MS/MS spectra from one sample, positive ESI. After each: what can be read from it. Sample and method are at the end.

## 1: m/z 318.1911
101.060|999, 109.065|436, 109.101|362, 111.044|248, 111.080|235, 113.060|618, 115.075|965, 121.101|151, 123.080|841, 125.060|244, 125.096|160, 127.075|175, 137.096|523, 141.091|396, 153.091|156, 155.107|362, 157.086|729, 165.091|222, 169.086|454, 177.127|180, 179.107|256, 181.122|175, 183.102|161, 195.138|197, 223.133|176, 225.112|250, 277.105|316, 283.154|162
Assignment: The ion is C15H28NO6+. Elutes at 287 s.
Peak formulas, by exact mass: 101.060: C5H9O2+; 109.065: C7H9O+; 109.101: C8H13+; 111.044: C6H7O2+; 111.080: C7H11O+; 113.060: C6H9O2+; 115.075: C6H11O2+; 121.101: C9H13+; 123.080: C8H11O+; 125.060: C7H9O2+; 125.096: C8H13O+; 127.075: C7H11O2+; 137.096: C9H13O+; 141.091: C8H13O2+; 153.091: C9H13O2+; 155.107: C9H15O2+; 157.086: C8H13O3+; 165.091: C10H13O2+; 169.086: C9H13O3+; 177.127: C12H17O+; 181.122: C11H17O2+; 183.102: C10H15O3+; 195.138: C12H19O2+; 223.133: C13H19O3+ (loss of C2H9NO3); 225.112: C12H17O4+ (loss of C3H11NO2); 283.154: C15H23O5+ (loss of H2O + NH3)

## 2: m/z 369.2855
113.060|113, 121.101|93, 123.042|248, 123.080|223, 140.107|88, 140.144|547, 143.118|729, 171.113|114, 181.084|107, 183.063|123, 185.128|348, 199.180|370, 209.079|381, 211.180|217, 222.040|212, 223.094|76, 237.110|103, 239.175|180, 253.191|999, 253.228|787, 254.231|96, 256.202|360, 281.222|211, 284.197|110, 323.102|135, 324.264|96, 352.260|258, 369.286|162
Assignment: Tentative composition C19H37N4O3+. Elutes at 274 s.
Peak formulas, by exact mass: 113.060: C6H9O2+; 121.101: C9H13+; 123.080: C8H11O+; 140.107: C8H14NO+; 140.144: C9H18N+; 143.118: C7H15N2O+; 171.113: C8H15N2O2+; 181.084: C8H11N3O2+•; 185.128: C9H17N2O2+; 199.180: C11H23N2O+; 211.180: C12H23N2O+; 239.175: C13H23N2O2+; 253.191: C14H25N2O2+; 253.228: C15H29N2O+; 256.202: C13H26N3O2+; 281.222: C16H29N2O2+ (loss of C3H8N2O); 284.197: C14H26N3O3+ (loss of C5H11N); 324.264: C18H34N3O2+ (loss of CH3NO); 352.260: C19H34N3O3+ (loss of NH3); 369.286: C19H37N4O3+ precursor

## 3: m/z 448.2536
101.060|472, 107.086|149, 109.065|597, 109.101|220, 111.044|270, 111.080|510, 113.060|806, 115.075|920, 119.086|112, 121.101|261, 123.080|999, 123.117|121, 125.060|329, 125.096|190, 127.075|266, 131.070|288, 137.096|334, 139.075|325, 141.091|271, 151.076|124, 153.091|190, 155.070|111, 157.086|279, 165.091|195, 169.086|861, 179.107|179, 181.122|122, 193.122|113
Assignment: Likely formula C21H34O9 ([M+NH4]+, ion C21H38NO9+). Elutes at 357 s.
Peak formulas, by exact mass: 101.060: C5H9O2+; 107.086: C8H11+; 109.065: C7H9O+; 109.101: C8H13+; 111.044: C6H7O2+; 111.080: C7H11O+; 113.060: C6H9O2+; 115.075: C6H11O2+; 119.086: C9H11+; 121.101: C9H13+; 123.080: C8H11O+; 123.117: C9H15+; 125.060: C7H9O2+; 125.096: C8H13O+; 127.075: C7H11O2+; 131.070: C6H11O3+; 137.096: C9H13O+; 139.075: C8H11O2+; 141.091: C8H13O2+; 151.076: C9H11O2+; 153.091: C9H13O2+; 155.070: C8H11O3+; 157.086: C8H13O3+; 165.091: C10H13O2+; 169.086: C9H13O3+; 179.107: C11H15O2+; 181.122: C11H17O2+; 193.122: C12H17O2+

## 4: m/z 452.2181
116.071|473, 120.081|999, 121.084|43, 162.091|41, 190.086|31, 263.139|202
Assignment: Likely formula C25H29N3O5 ([M+H]+, ion C25H30N3O5+). Likely class: Carboxylic acids and derivatives. Elutes at 262 s.
Peak formulas, by exact mass: 116.071: C5H10NO2+; 120.081: C8H10N+; 162.091: C10H12NO+; 263.139: C14H19N2O3+
Candidates for C25H29N3O5 [M+H]+, with the chance of each: CC(=O)NC(Cc1ccccc1)C(=O)NC(Cc1ccccc1)C(=O)N1CCCC1C(=O)O (in silico): 17%; not listed: 83%

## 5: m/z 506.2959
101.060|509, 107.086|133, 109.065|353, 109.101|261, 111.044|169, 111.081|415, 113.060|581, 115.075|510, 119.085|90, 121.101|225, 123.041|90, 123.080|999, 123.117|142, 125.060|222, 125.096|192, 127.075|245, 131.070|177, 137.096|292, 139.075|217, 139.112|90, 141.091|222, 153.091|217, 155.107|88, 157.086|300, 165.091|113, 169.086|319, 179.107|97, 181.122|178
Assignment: The ion is C24H44NO10+. Elutes at 404 s.
Peak formulas, by exact mass: 101.060: C5H9O2+; 107.086: C8H11+; 109.065: C7H9O+; 109.101: C8H13+; 111.044: C6H7O2+; 111.081: C7H11O+; 113.060: C6H9O2+; 115.075: C6H11O2+; 119.085: C9H11+; 121.101: C9H13+; 123.080: C8H11O+; 123.117: C9H15+; 125.060: C7H9O2+; 125.096: C8H13O+; 127.075: C7H11O2+; 131.070: C6H11O3+; 137.096: C9H13O+; 139.075: C8H11O2+; 139.112: C9H15O+; 141.091: C8H13O2+; 153.091: C9H13O2+; 155.107: C9H15O2+; 157.086: C8H13O3+; 165.091: C10H13O2+; 169.086: C9H13O3+; 179.107: C11H15O2+; 181.122: C11H17O2+

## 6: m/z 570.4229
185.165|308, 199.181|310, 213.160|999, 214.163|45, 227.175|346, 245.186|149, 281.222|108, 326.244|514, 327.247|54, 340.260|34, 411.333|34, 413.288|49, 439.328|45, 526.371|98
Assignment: Likely formula C29H55N5O6 ([M+H]+, ion C29H56N5O6+). Likely class: Carboxylic acids and derivatives. Elutes at 244 s.
Peak formulas, by exact mass: 185.165: C10H21N2O+; 199.181: C11H23N2O+; 213.160: C11H21N2O2+; 227.175: C12H23N2O2+; 245.186: C12H25N2O3+; 281.222: C16H29N2O2+; 326.244: C17H32N3O3+; 439.328: C23H43N4O4+

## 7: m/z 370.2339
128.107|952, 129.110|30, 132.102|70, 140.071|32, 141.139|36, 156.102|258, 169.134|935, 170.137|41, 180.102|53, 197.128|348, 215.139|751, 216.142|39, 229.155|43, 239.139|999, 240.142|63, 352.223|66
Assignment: Likely formula C18H31N3O5 ([M+H]+, ion C18H32N3O5+). Likely class: Carboxylic acids and derivatives. Elutes at 229 s.
Peak formulas, by exact mass: 128.107: C7H14NO+; 132.102: C6H14NO2+; 156.102: C8H14NO2+; 169.134: C9H17N2O+; 180.102: C10H14NO2+; 197.128: C10H17N2O2+; 215.139: C10H19N2O3+; 229.155: C11H21N2O3+; 239.139: C12H19N2O3+; 352.223: C18H30N3O4+ (loss of H2O)

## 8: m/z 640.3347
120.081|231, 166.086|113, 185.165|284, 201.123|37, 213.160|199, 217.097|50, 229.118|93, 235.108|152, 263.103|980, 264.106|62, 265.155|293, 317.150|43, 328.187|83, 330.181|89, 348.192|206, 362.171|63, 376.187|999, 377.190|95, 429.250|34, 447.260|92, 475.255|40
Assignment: Likely formula C33H45N5O8 ([M+H]+, ion C33H46N5O8+). Likely class: Carboxylic acids and derivatives. Elutes at 249 s.
Peak formulas, by exact mass: 120.081: C8H10N+; 166.086: C9H12NO2+; 185.165: C10H21N2O+; 213.160: C11H21N2O2+; 217.097: C12H13N2O2+; 229.118: C10H17N2O4+; 235.108: C12H15N2O3+; 263.103: C13H15N2O4+; 265.155: C14H21N2O3+; 317.150: C17H21N2O4+; 328.187: C15H26N3O5+; 330.181: C18H24N3O3+; 348.192: C18H26N3O4+; 362.171: C18H24N3O5+; 376.187: C19H26N3O5+; 447.260: C23H35N4O5+

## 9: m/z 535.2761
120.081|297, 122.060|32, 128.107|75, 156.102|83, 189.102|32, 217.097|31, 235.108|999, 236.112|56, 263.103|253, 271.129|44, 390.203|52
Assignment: Likely formula C26H38N4O8 ([M+H]+, ion C26H39N4O8+). Likely class: Polypeptides. Elutes at 252 s.
Peak formulas, by exact mass: 120.081: C8H10N+; 128.107: C7H14NO+; 156.102: C8H14NO2+; 235.108: C12H15N2O3+; 263.103: C13H15N2O4+; 271.129: C12H19N2O5+; 390.203: C20H28N3O5+

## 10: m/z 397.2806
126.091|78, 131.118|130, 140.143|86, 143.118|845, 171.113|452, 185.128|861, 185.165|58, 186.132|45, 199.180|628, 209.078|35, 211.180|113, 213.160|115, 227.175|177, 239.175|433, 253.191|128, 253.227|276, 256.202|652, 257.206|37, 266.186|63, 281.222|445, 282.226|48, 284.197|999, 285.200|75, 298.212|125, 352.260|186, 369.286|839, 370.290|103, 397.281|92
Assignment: The ion is C20H37N4O4+. Likely class: Carboxylic acids and derivatives. Elutes at 279 s.
Peak formulas, by exact mass: 126.091: C7H12NO+; 131.118: C6H15N2O+; 140.143: C9H18N+; 143.118: C7H15N2O+; 171.113: C8H15N2O2+; 185.128: C9H17N2O2+; 185.165: C10H21N2O+; 199.180: C11H23N2O+; 211.180: C12H23N2O+; 213.160: C11H21N2O2+; 227.175: C12H23N2O2+; 239.175: C13H23N2O2+; 253.191: C14H25N2O2+; 253.227: C15H29N2O+; 256.202: C13H26N3O2+; 266.186: C14H24N3O2+; 281.222: C16H29N2O2+; 284.197: C14H26N3O3+; 298.212: C15H28N3O3+ (loss of C5H9NO); 352.260: C19H34N3O3+ (loss of CH3NO); 369.286: C19H37N4O3+ (loss of CO); 397.281: C20H37N4O4+ precursor

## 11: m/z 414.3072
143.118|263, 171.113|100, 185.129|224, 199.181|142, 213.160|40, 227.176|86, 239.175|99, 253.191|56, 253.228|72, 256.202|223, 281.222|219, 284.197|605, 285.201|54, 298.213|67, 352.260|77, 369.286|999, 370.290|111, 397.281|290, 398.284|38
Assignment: Likely formula C20H36N4O4 ([M+NH4]+, ion C20H40N5O4+). Likely class: Carboxylic acids and derivatives. Elutes at 274 s.
Peak formulas, by exact mass: 143.118: C7H15N2O+; 171.113: C8H15N2O2+; 185.129: C9H17N2O2+; 199.181: C11H23N2O+; 213.160: C11H21N2O2+; 227.176: C12H23N2O2+; 239.175: C13H23N2O2+; 253.191: C14H25N2O2+; 253.228: C15H29N2O+; 256.202: C13H26N3O2+; 281.222: C16H29N2O2+; 284.197: C14H26N3O3+; 298.213: C15H28N3O3+; 352.260: C19H34N3O3+ (loss of CH6N2O); 369.286: C19H37N4O3+ (loss of CH3NO); 397.281: C20H37N4O4+ (loss of NH3)

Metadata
Organism: Streptomyces sp. BK042
Mass spectrometer: Q Exactive
Preparation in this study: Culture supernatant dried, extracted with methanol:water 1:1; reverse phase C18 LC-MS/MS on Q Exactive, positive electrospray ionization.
Material: culture supernatant
Extract: methanol-water (1:1)
Medium: R2A
Strain: Streptomyces sp. BK042
Method: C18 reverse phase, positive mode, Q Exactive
Title: Populus trees 153 microbial isolates
Keywords: Populus tree, Plant-microbiome
Accession: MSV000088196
